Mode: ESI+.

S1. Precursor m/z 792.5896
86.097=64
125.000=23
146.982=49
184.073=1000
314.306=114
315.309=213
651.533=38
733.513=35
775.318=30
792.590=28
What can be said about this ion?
[M+H]+ of PC O-38:6, C46H82NO7P. Confidence 0.92. RT = 1662 s.
Fragment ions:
792.590 = C46H83NO7P+ (precursor)
314.306 = C19H40NO2+
184.073 = C5H15NO4P+
86.097 = C5H12N+

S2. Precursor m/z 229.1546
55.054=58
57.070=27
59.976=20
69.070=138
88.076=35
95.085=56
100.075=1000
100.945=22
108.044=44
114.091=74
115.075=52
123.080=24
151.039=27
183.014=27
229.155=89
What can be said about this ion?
Ion formula probably C11H21N2O3+. Confidence 0.81. RT = 1665 s.
Fragment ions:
229.155 = C11H21N2O3+ (precursor)
115.075 = C6H11O2+ loss of C5H10N2O
114.091 = C6H12NO+ loss of C5H9NO2
108.044 = C6H6NO+ loss of C5H15NO2
100.075 = C5H10NO+ loss of C6H11NO2
95.085 = C7H11+ loss of C4H10N2O3
69.070 = C5H9+ loss of C6H12N2O3
55.054 = C4H7+ loss of C7H14N2O3

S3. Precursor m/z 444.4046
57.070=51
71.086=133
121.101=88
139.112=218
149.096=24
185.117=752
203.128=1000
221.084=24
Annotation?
Composition C26H54NO4+; not identified further. Confidence 1.00. RT = 1666 s.
Fragment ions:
203.128 = C10H19O4+
185.117 = C10H17O3+
139.112 = C9H15O+
121.101 = C9H13+
71.086 = C5H11+
57.070 = C4H9+

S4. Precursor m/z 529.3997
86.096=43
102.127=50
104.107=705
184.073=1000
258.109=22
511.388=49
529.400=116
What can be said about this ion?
Formula only (level 4): ion C32H53N2O4+; adduct uncertain. RT = 1665 s.
Fragment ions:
529.400 = C32H53N2O4+ (precursor)
511.388 = C32H51N2O3+ loss of H2O
184.073 = C9H12O4+•
104.107 = C5H14NO+
102.127 = C6H16N+
86.096 = C5H12N+

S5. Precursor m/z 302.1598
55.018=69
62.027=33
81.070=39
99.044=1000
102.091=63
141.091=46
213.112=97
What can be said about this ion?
Composition C14H24NO6+; not identified further. Confidence 0.99. RT = 1662 s.
Fragment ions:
213.112 = C11H17O4+ loss of C3H7NO2
141.091 = C8H13O2+ loss of C6H11NO4
99.044 = C5H7O2+
55.018 = C3H3O+

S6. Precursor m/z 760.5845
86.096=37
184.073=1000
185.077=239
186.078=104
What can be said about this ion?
PC 34:1, C42H82NO8P, [M+H]+; phosphatidylcholine by its class-specific fragments. RT = 1663 s.
Fragment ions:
184.073 = C5H15NO4P+

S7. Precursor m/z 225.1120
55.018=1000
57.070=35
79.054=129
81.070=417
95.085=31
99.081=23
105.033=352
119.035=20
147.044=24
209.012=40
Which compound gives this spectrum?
Ion C12H17O4+, likely [M+H]+ of C12H16O4; structure open. Confidence 0.93. RT = 1666 s.
Fragment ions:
105.033 = C7H5O+ loss of C5H12O3
81.070 = C6H9+ loss of C6H8O4
79.054 = C6H7+ loss of C6H10O4
55.018 = C3H3O+ loss of C9H14O3
Ranked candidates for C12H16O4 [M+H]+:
(2-prop-2-enoyloxycyclohexyl) prop-2-enoate, C=CC(=O)OC1CCCCC1OC(=O)C=C 0.10
(4-prop-2-enoyloxycyclohexyl) prop-2-enoate, C=CC(=O)OC1CCC(OC(=O)C=C)CC1 0.08
(3-prop-2-enoyloxycyclohexyl) prop-2-enoate, C=CC(=O)OC1CCCC(OC(=O)C=C)C1 0.03
something else 0.79

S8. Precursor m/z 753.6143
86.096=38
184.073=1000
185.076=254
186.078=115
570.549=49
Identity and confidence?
Unknown. RT = 1664 s

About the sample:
Species: Homo sapiens
Mass spectrometer: Orbitrap Eclipse
Preparation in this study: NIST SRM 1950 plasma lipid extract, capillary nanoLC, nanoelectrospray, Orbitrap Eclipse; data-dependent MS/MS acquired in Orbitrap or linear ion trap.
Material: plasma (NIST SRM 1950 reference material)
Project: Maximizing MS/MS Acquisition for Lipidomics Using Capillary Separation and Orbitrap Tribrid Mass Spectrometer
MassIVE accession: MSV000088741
